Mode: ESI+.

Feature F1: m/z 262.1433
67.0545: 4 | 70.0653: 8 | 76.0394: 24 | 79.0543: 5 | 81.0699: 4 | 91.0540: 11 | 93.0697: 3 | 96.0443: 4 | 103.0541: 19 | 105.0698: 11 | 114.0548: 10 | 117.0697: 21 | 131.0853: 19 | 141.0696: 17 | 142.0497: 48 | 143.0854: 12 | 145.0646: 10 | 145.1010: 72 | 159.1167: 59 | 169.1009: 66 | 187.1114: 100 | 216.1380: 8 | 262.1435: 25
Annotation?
Composition C15H20NO3+; not identified further. Class: Carboxylic acids and derivatives. Retention time: 5.1 min.
Fragment ions: 262.1435 = C15H20NO3+ (precursor) | 216.1380 = C14H18NO+ | 187.1114 = C13H15O+ | 169.1009 = C13H13+ | 159.1167 = C12H15+ | 145.1010 = C11H13+ | 145.0646 = C10H9O+ | 143.0854 = C11H11+ | 142.0497 = C6H8NO3+ | 141.0696 = C11H9+ | 117.0697 = C9H9+ | 114.0548 = C5H8NO2+ | 105.0698 = C8H9+ | 103.0541 = C8H7+ | 96.0443 = C5H6NO+ | 91.0540 = C7H7+ | 79.0543 = C6H7+ | 76.0394 = C2H6NO2+ | 70.0653 = C4H8N+ | 67.0545 = C5H7+

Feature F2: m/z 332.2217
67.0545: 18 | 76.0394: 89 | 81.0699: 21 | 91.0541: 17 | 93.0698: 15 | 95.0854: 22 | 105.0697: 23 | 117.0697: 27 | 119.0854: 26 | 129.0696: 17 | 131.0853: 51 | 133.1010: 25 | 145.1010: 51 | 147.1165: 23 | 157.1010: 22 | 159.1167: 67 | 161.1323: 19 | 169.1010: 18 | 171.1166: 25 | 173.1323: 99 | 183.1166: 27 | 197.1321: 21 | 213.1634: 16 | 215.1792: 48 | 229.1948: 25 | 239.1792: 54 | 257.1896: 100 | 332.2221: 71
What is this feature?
Composition C20H30NO3+; not identified further. Class: Carboxylic acids and derivatives. Retention time: 5.2 min.
Fragment ions: 332.2221 = C20H30NO3+ (precursor) | 257.1896 = C18H25O+ | 239.1792 = C18H23+ | 229.1948 = C17H25+ | 215.1792 = C16H23+ | 213.1634 = C16H21+ | 197.1321 = C15H17+ | 183.1166 = C14H15+ | 173.1323 = C13H17+ | 171.1166 = C13H15+ | 169.1010 = C13H13+ | 161.1323 = C12H17+ | 159.1167 = C12H15+ | 157.1010 = C12H13+ | 147.1165 = C11H15+ | 145.1010 = C11H13+ | 133.1010 = C10H13+ | 129.0696 = C10H9+ | 119.0854 = C9H11+ | 117.0697 = C9H9+ | 105.0697 = C8H9+ | 95.0854 = C7H11+ | 93.0698 = C7H9+ | 91.0541 = C7H7+ | 81.0699 = C6H9+ | 76.0394 = C2H6NO2+ | 67.0545 = C5H7+

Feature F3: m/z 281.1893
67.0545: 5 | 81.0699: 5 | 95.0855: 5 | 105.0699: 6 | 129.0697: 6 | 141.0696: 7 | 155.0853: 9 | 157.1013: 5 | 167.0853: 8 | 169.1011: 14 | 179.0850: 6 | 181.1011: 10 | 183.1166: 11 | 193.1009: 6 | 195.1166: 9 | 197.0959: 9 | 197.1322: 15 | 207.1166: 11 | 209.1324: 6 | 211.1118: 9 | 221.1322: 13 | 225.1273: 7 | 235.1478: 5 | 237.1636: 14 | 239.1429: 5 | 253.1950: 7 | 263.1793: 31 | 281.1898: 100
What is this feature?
Composition C20H25O+; not identified further. Retention time: 4.9 min.
Fragment ions: 281.1898 = C20H25O+ (precursor) | 263.1793 = C20H23+ | 253.1950 = C19H25+ | 239.1429 = C17H19O+ | 237.1636 = C18H21+ | 235.1478 = C18H19+ | 225.1273 = C16H17O+ | 221.1322 = C17H17+ | 211.1118 = C15H15O+ | 209.1324 = C16H17+ | 207.1166 = C16H15+ | 197.1322 = C15H17+ | 197.0959 = C14H13O+ | 195.1166 = C15H15+ | 193.1009 = C15H13+ | 183.1166 = C14H15+ | 181.1011 = C14H13+ | 179.0850 = C14H11+ | 169.1011 = C13H13+ | 167.0853 = C13H11+ | 157.1013 = C12H13+ | 155.0853 = C12H11+ | 141.0696 = C11H9+ | 129.0697 = C10H9+ | 105.0699 = C8H9+ | 95.0855 = C7H11+ | 81.0699 = C6H9+ | 67.0545 = C5H7+

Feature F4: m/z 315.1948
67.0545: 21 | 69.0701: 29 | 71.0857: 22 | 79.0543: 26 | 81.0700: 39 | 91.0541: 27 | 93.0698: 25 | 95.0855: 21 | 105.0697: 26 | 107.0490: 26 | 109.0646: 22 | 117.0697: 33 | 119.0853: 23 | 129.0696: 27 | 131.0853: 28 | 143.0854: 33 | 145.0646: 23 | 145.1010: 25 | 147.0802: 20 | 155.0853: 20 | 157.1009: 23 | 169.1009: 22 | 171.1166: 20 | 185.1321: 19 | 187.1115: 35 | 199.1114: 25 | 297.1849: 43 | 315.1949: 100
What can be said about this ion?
Composition C20H27O3+; not identified further. Retention time: 5.0 min.
Fragment ions: 315.1949 = C20H27O3+ (precursor) | 297.1849 = C20H25O2+ | 199.1114 = C14H15O+ | 187.1115 = C13H15O+ | 185.1321 = C14H17+ | 171.1166 = C13H15+ | 169.1009 = C13H13+ | 157.1009 = C12H13+ | 155.0853 = C12H11+ | 147.0802 = C10H11O+ | 145.1010 = C11H13+ | 145.0646 = C10H9O+ | 143.0854 = C11H11+ | 129.0696 = C10H9+ | 119.0853 = C9H11+ | 117.0697 = C9H9+ | 109.0646 = C7H9O+ | 107.0490 = C7H7O+ | 105.0697 = C8H9+ | 95.0855 = C7H11+ | 93.0698 = C7H9+ | 91.0541 = C7H7+ | 81.0700 = C6H9+ | 79.0543 = C6H7+ | 71.0857 = C5H11+ | 69.0701 = C5H9+ | 67.0545 = C5H7+

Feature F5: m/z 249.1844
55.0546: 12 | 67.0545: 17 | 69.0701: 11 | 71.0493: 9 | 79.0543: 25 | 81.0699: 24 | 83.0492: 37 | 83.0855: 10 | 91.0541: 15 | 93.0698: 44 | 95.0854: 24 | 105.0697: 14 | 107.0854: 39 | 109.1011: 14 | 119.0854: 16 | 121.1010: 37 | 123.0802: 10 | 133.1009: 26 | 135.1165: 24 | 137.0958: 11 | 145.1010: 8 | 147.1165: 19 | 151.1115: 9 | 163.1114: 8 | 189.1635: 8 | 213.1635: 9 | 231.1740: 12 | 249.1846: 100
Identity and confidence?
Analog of FA 18:4; mass difference -28.0313, -C2H4. Likely C16H24O2, observed as [M+H]+. Reads as C2H4 fewer (chain two carbons shorter). Treat the relationship as a lead only. Retention time: 4.9 min.
Fragment ions: 249.1846 = C16H25O2+ (precursor) | 231.1740 = C16H23O+ | 163.1114 = C11H15O+ | 151.1115 = C10H15O+ | 147.1165 = C11H15+ | 145.1010 = C11H13+ | 137.0958 = C9H13O+ | 135.1165 = C10H15+ | 133.1009 = C10H13+ | 123.0802 = C8H11O+ | 121.1010 = C9H13+ | 119.0854 = C9H11+ | 109.1011 = C8H13+ | 107.0854 = C8H11+ | 105.0697 = C8H9+ | 95.0854 = C7H11+ | 93.0698 = C7H9+ | 91.0541 = C7H7+ | 83.0855 = C6H11+ | 83.0492 = C5H7O+ | 81.0699 = C6H9+ | 79.0543 = C6H7+ | 69.0701 = C5H9+ | 67.0545 = C5H7+ | 55.0546 = C4H7+

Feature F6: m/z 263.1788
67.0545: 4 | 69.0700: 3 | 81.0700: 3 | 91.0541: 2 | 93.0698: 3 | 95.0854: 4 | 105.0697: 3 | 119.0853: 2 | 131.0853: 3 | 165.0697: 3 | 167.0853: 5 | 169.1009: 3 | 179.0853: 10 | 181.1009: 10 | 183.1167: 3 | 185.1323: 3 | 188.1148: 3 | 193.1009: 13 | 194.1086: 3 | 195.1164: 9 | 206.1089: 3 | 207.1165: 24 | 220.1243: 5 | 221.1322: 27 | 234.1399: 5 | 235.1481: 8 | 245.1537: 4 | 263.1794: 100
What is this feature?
Ion formula probably C20H23+. Retention time: 5.0 min.
Fragment ions: 263.1794 = C20H23+ (precursor) | 235.1481 = C18H19+ | 234.1399 = C18H18+• | 221.1322 = C17H17+ | 220.1243 = C17H16+• | 207.1165 = C16H15+ | 206.1089 = C16H14+• | 195.1164 = C15H15+ | 194.1086 = C15H14+• | 193.1009 = C15H13+ | 185.1323 = C14H17+ | 183.1167 = C14H15+ | 181.1009 = C14H13+ | 179.0853 = C14H11+ | 169.1009 = C13H13+ | 167.0853 = C13H11+ | 165.0697 = C13H9+ | 119.0853 = C9H11+ | 105.0697 = C8H9+ | 95.0854 = C7H11+ | 93.0698 = C7H9+ | 91.0541 = C7H7+ | 81.0700 = C6H9+ | 69.0700 = C5H9+ | 67.0545 = C5H7+

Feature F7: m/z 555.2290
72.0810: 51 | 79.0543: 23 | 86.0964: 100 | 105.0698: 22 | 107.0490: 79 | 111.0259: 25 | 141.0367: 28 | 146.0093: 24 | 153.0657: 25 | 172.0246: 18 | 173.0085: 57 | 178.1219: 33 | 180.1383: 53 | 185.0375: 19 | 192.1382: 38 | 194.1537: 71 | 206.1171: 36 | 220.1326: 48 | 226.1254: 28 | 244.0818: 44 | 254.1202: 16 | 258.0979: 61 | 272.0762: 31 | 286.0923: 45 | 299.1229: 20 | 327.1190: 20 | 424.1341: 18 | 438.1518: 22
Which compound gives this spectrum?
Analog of Romidepsin (CCC1=NC(=O)C2CSSCCC=CC(CC(=O)NC(C(C)C)C(=O)N2)OC(=O)C(C(C)C)NC1=O); mass difference +14.0157, +CH2. That gives C25H38N4O6S2 ([M+H]+). The scaffold is a hypothesis. Retention time: 5.0 min.
Fragment ions: 438.1518 = C20H28N3O4S2+ | 424.1341 = C19H26N3O4S2+ | 299.1229 = C13H19N2O6+ | 286.0923 = C13H20NO2S2+ | 272.0762 = C12H18NO2S2+ | 258.0979 = C12H20NOS2+ | 254.1202 = C13H20NO2S+ | 226.1254 = C12H20NOS+ | 220.1326 = C13H18NO2+ | 206.1171 = C12H16NO2+ | 194.1537 = C12H20NO+ | 192.1382 = C12H18NO+ | 180.1383 = C11H18NO+ | 178.1219 = C11H16NO+ | 153.0657 = C7H9N2O2+ | 146.0093 = C5H8NS2+ | 141.0367 = C7H9OS+ | 111.0259 = C6H7S+ | 107.0490 = C7H7O+ | 86.0964 = C5H12N+ | 79.0543 = C6H7+ | 72.0810 = C4H10N+

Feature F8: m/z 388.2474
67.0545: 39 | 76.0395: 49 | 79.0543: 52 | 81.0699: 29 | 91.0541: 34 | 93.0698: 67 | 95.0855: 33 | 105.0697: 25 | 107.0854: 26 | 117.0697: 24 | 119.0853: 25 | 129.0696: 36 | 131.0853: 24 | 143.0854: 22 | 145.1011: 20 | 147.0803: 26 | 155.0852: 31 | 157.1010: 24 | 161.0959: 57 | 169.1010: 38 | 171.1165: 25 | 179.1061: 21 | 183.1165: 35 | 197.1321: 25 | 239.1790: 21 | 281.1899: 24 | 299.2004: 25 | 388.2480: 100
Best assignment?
Level 3: related to FA 22:6 amide of glycine, with +O -CH2 (+1.9793 Da). So [M+H]+ of C23H33NO4. The scaffold is a hypothesis. Retention time: 5.2 min.
Fragment ions: 388.2480 = C23H34NO4+ (precursor) | 197.1321 = C15H17+ | 183.1165 = C14H15+ | 171.1165 = C13H15+ | 169.1010 = C13H13+ | 161.0959 = C11H13O+ | 157.1010 = C12H13+ | 155.0852 = C12H11+ | 147.0803 = C10H11O+ | 145.1011 = C11H13+ | 143.0854 = C11H11+ | 129.0696 = C10H9+ | 119.0853 = C9H11+ | 117.0697 = C9H9+ | 107.0854 = C8H11+ | 105.0697 = C8H9+ | 95.0855 = C7H11+ | 93.0698 = C7H9+ | 91.0541 = C7H7+ | 81.0699 = C6H9+ | 79.0543 = C6H7+ | 76.0395 = C2H6NO2+ | 67.0545 = C5H7+

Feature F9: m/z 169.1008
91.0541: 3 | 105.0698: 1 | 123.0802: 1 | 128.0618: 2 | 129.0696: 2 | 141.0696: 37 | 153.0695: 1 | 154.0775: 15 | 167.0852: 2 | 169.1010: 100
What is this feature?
Composition C13H13+; not identified further. Retention time: 5.0 min.
Fragment ions: 169.1010 = C13H13+ (precursor) | 154.0775 = C12H10+• | 141.0696 = C11H9+ | 129.0696 = C10H9+ | 91.0541 = C7H7+

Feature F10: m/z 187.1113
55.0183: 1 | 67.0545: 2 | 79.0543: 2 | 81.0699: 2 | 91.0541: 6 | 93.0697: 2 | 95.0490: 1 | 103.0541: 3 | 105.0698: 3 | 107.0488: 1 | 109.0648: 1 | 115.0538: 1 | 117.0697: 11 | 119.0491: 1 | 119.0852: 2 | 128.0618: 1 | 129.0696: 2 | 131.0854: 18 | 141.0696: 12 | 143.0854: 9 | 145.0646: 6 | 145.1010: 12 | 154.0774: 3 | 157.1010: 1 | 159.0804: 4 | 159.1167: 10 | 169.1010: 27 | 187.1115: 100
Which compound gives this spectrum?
Composition C13H15O+; not identified further. Retention time: 4.9 min.
Fragment ions: 187.1115 = C13H15O+ (precursor) | 169.1010 = C13H13+ | 159.1167 = C12H15+ | 159.0804 = C11H11O+ | 145.1010 = C11H13+ | 145.0646 = C10H9O+ | 143.0854 = C11H11+ | 141.0696 = C11H9+ | 129.0696 = C10H9+ | 119.0852 = C9H11+ | 119.0491 = C8H7O+ | 117.0697 = C9H9+ | 115.0538 = C9H7+ | 109.0648 = C7H9O+ | 107.0488 = C7H7O+ | 105.0698 = C8H9+ | 103.0541 = C8H7+ | 93.0697 = C7H9+ | 91.0541 = C7H7+ | 81.0699 = C6H9+ | 79.0543 = C6H7+ | 67.0545 = C5H7+

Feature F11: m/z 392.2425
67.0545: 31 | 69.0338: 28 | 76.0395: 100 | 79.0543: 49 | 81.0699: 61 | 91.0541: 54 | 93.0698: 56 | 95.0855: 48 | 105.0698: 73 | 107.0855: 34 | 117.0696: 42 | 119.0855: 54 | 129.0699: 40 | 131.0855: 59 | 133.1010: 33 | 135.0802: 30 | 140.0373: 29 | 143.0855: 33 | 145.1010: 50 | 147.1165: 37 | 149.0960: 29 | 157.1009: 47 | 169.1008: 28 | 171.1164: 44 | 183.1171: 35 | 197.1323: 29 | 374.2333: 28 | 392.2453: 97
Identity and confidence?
Unassigned. Retention time: 4.9 min.

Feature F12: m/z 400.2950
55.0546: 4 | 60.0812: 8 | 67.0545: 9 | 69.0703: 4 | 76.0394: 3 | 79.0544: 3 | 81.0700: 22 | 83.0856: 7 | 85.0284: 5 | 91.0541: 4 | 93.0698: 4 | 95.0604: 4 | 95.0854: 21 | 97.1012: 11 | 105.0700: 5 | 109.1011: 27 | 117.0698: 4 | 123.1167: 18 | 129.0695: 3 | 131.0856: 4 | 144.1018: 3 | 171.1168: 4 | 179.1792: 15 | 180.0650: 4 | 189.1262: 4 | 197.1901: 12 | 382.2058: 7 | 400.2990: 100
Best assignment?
No annotation. Retention time: 5.2 min.

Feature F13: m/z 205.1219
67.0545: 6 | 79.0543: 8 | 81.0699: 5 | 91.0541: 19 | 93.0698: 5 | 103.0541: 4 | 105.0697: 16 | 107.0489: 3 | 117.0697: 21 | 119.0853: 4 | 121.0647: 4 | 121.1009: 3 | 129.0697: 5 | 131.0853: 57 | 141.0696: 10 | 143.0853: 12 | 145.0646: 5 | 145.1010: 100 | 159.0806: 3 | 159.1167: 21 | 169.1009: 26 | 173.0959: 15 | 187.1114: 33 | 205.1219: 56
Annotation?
Composition C13H17O2+; not identified further. Retention time: 5.1 min.
Fragment ions: 205.1219 = C13H17O2+ (precursor) | 187.1114 = C13H15O+ | 173.0959 = C12H13O+ | 169.1009 = C13H13+ | 159.1167 = C12H15+ | 145.1010 = C11H13+ | 145.0646 = C10H9O+ | 143.0853 = C11H11+ | 141.0696 = C11H9+ | 129.0697 = C10H9+ | 119.0853 = C9H11+ | 117.0697 = C9H9+ | 105.0697 = C8H9+ | 103.0541 = C8H7+ | 93.0698 = C7H9+ | 91.0541 = C7H7+ | 81.0699 = C6H9+ | 79.0543 = C6H7+ | 67.0545 = C5H7+

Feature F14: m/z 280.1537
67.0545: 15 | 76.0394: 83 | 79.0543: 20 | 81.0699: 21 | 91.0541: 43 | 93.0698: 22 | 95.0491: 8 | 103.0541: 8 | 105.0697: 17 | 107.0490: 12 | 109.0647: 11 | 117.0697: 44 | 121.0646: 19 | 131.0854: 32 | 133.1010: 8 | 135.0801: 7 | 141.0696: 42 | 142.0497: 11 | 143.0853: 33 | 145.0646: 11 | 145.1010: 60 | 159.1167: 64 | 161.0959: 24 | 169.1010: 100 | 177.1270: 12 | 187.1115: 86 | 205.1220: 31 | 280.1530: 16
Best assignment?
Composition C15H22NO4+; not identified further. Class: Carboxylic acids and derivatives. Retention time: 5.1 min.
Fragment ions: 280.1530 = C15H22NO4+ (precursor) | 205.1220 = C13H17O2+ | 187.1115 = C13H15O+ | 177.1270 = C12H17O+ | 169.1010 = C13H13+ | 161.0959 = C11H13O+ | 159.1167 = C12H15+ | 145.1010 = C11H13+ | 145.0646 = C10H9O+ | 143.0853 = C11H11+ | 142.0497 = C6H8NO3+ | 141.0696 = C11H9+ | 135.0801 = C9H11O+ | 133.1010 = C10H13+ | 121.0646 = C8H9O+ | 117.0697 = C9H9+ | 109.0647 = C7H9O+ | 107.0490 = C7H7O+ | 105.0697 = C8H9+ | 103.0541 = C8H7+ | 95.0491 = C6H7O+ | 93.0698 = C7H9+ | 91.0541 = C7H7+ | 81.0699 = C6H9+ | 79.0543 = C6H7+ | 76.0394 = C2H6NO2+ | 67.0545 = C5H7+

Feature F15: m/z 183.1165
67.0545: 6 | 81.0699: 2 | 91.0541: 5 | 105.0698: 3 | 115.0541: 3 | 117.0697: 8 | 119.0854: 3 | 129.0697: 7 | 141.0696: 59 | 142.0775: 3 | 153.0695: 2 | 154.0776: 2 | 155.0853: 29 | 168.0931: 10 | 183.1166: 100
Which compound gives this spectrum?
Composition C14H15+; not identified further. Retention time: 5.0 min.
Fragment ions: 183.1166 = C14H15+ (precursor) | 168.0931 = C13H12+• | 155.0853 = C12H11+ | 141.0696 = C11H9+ | 129.0697 = C10H9+ | 119.0854 = C9H11+ | 117.0697 = C9H9+ | 115.0541 = C9H7+ | 105.0698 = C8H9+ | 91.0541 = C7H7+ | 81.0699 = C6H9+ | 67.0545 = C5H7+

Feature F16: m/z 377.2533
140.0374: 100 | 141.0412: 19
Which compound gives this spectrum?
Not annotated. Retention time: 5.2 min.

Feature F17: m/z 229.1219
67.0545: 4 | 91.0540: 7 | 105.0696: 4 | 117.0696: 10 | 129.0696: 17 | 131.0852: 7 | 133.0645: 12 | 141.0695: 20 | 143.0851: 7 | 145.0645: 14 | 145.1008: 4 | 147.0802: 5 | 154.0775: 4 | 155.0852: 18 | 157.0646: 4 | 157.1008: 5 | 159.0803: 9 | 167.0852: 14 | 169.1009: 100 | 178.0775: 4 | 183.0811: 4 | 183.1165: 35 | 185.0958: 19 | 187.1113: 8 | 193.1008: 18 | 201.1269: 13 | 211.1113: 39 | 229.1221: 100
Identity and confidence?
Composition C15H17O2+; not identified further. Retention time: 5.0 min.
Fragment ions: 229.1221 = C15H17O2+ (precursor) | 211.1113 = C15H15O+ | 201.1269 = C14H17O+ | 193.1008 = C15H13+ | 187.1113 = C13H15O+ | 185.0958 = C13H13O+ | 183.1165 = C14H15+ | 169.1009 = C13H13+ | 167.0852 = C13H11+ | 159.0803 = C11H11O+ | 157.1008 = C12H13+ | 157.0646 = C11H9O+ | 155.0852 = C12H11+ | 147.0802 = C10H11O+ | 145.1008 = C11H13+ | 145.0645 = C10H9O+ | 143.0851 = C11H11+ | 141.0695 = C11H9+ | 133.0645 = C9H9O+ | 129.0696 = C10H9+ | 117.0696 = C9H9+ | 105.0696 = C8H9+ | 91.0540 = C7H7+

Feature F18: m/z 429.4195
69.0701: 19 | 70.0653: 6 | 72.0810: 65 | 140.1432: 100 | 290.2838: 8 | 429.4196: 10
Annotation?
Likely formula C29H52N2 ([M+H]+, ion C29H53N2+). Retention time: 5.0 min.
Structure candidates for C29H52N2 [M+H]+, most likely first: CC(C)=CCNCCCCN(CC=C(C)C)CC1C(C)=CCC2C(C)(C)CCCC12C (56%) | none of these (44%)
Fragment ions: 429.4196 = C29H53N2+ (precursor) | 290.2838 = C20H36N+ | 140.1432 = C9H18N+ | 72.0810 = C4H10N+ | 70.0653 = C4H8N+ | 69.0701 = C5H9+

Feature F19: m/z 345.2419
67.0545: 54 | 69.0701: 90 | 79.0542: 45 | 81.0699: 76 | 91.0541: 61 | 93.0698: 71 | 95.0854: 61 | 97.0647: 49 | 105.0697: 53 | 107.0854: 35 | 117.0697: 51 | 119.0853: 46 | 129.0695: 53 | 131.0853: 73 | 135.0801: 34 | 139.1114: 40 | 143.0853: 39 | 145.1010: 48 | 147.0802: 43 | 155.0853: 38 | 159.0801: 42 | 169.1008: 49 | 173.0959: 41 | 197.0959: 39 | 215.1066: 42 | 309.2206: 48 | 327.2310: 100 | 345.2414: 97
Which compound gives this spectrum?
Composition C22H33O3+; not identified further. Retention time: 5.2 min.
Structure candidates for C22H34O4 [M+H-H2O]+, most likely first: 16,16-dimethyl Prostaglandin A2, CCCCC(C)(C)C(O)C=CC1C=CC(=O)C1CC=CCCCC(=O)O (7%) | O=C(O)CCCCCCC1C(=O)C=CC1C=CC(O)CC1CCCCC1 (6%) | CCCCCC(O)C=CC1C=CC(=O)C1CC=CCCCCCC(=O)O (4%) | none of these (83%)
Fragment ions: 345.2414 = C22H33O3+ (precursor) | 327.2310 = C22H31O2+ | 309.2206 = C22H29O+ | 215.1066 = C14H15O2+ | 173.0959 = C12H13O+ | 169.1008 = C13H13+ | 159.0801 = C11H11O+ | 155.0853 = C12H11+ | 147.0802 = C10H11O+ | 145.1010 = C11H13+ | 143.0853 = C11H11+ | 139.1114 = C9H15O+ | 135.0801 = C9H11O+ | 129.0695 = C10H9+ | 119.0853 = C9H11+ | 117.0697 = C9H9+ | 107.0854 = C8H11+ | 105.0697 = C8H9+ | 97.0647 = C6H9O+ | 95.0854 = C7H11+ | 93.0698 = C7H9+ | 91.0541 = C7H7+ | 81.0699 = C6H9+ | 79.0542 = C6H7+ | 69.0701 = C5H9+ | 67.0545 = C5H7+

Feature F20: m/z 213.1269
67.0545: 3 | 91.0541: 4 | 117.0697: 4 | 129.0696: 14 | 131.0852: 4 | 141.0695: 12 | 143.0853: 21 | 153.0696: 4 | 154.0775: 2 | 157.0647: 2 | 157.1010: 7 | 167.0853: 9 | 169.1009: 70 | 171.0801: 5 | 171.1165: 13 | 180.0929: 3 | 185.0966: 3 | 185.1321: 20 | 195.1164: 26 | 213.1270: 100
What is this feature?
Composition C15H17O+; not identified further. Retention time: 5.1 min.
Fragment ions: 213.1270 = C15H17O+ (precursor) | 195.1164 = C15H15+ | 185.1321 = C14H17+ | 185.0966 = C13H13O+ | 171.1165 = C13H15+ | 171.0801 = C12H11O+ | 169.1009 = C13H13+ | 167.0853 = C13H11+ | 157.1010 = C12H13+ | 153.0696 = C12H9+ | 143.0853 = C11H11+ | 141.0695 = C11H9+ | 129.0696 = C10H9+ | 117.0697 = C9H9+ | 91.0541 = C7H7+ | 67.0545 = C5H7+

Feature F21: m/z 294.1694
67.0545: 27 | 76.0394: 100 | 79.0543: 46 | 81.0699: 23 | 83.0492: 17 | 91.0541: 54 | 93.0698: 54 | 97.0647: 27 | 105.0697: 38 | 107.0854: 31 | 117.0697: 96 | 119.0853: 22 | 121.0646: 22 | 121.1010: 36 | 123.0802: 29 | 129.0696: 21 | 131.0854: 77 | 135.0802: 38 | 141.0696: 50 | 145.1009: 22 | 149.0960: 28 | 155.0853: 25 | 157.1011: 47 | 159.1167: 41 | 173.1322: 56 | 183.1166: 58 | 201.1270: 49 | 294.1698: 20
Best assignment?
Composition C16H24NO4+; not identified further. Class: Carboxylic acids and derivatives. Retention time: 5.1 min.
Fragment ions: 294.1698 = C16H24NO4+ (precursor) | 201.1270 = C14H17O+ | 183.1166 = C14H15+ | 173.1322 = C13H17+ | 159.1167 = C12H15+ | 157.1011 = C12H13+ | 155.0853 = C12H11+ | 149.0960 = C10H13O+ | 145.1009 = C11H13+ | 141.0696 = C11H9+ | 135.0802 = C9H11O+ | 129.0696 = C10H9+ | 123.0802 = C8H11O+ | 121.1010 = C9H13+ | 121.0646 = C8H9O+ | 119.0853 = C9H11+ | 117.0697 = C9H9+ | 107.0854 = C8H11+ | 105.0697 = C8H9+ | 97.0647 = C6H9O+ | 93.0698 = C7H9+ | 91.0541 = C7H7+ | 83.0492 = C5H7O+ | 81.0699 = C6H9+ | 79.0543 = C6H7+ | 76.0394 = C2H6NO2+ | 67.0545 = C5H7+

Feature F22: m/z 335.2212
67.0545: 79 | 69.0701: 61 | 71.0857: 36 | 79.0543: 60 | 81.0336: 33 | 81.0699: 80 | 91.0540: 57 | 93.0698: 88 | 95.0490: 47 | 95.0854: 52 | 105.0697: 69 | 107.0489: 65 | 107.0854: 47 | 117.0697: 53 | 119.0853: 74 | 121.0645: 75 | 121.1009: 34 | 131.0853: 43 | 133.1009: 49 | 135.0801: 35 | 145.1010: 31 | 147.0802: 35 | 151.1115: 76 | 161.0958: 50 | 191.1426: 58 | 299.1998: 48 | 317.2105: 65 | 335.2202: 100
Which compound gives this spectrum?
Composition C20H31O4+; not identified further. Retention time: 5.1 min.
Structure candidates for C20H32O5 [M+H-H2O]+, most likely first: Thromboxane A2, CCCCCC(O)C=CC1OC2CC(O2)C1CC=CCCCC(=O)O (12%) | PGI2, CCCCCC(O)C=CC1C(O)CC2OC(=CCCCC(=O)O)CC21 (3%) | none of these (85%)
Fragment ions: 335.2202 = C20H31O4+ (precursor) | 317.2105 = C20H29O3+ | 299.1998 = C20H27O2+ | 191.1426 = C13H19O+ | 161.0958 = C11H13O+ | 151.1115 = C10H15O+ | 147.0802 = C10H11O+ | 145.1010 = C11H13+ | 135.0801 = C9H11O+ | 133.1009 = C10H13+ | 121.1009 = C9H13+ | 121.0645 = C8H9O+ | 119.0853 = C9H11+ | 117.0697 = C9H9+ | 107.0854 = C8H11+ | 107.0489 = C7H7O+ | 105.0697 = C8H9+ | 95.0854 = C7H11+ | 95.0490 = C6H7O+ | 93.0698 = C7H9+ | 91.0540 = C7H7+ | 81.0699 = C6H9+ | 81.0336 = C5H5O+ | 79.0543 = C6H7+ | 71.0857 = C5H11+ | 69.0701 = C5H9+ | 67.0545 = C5H7+

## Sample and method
Source given for the study: environmental samples
Instrument: Q Exactive
Study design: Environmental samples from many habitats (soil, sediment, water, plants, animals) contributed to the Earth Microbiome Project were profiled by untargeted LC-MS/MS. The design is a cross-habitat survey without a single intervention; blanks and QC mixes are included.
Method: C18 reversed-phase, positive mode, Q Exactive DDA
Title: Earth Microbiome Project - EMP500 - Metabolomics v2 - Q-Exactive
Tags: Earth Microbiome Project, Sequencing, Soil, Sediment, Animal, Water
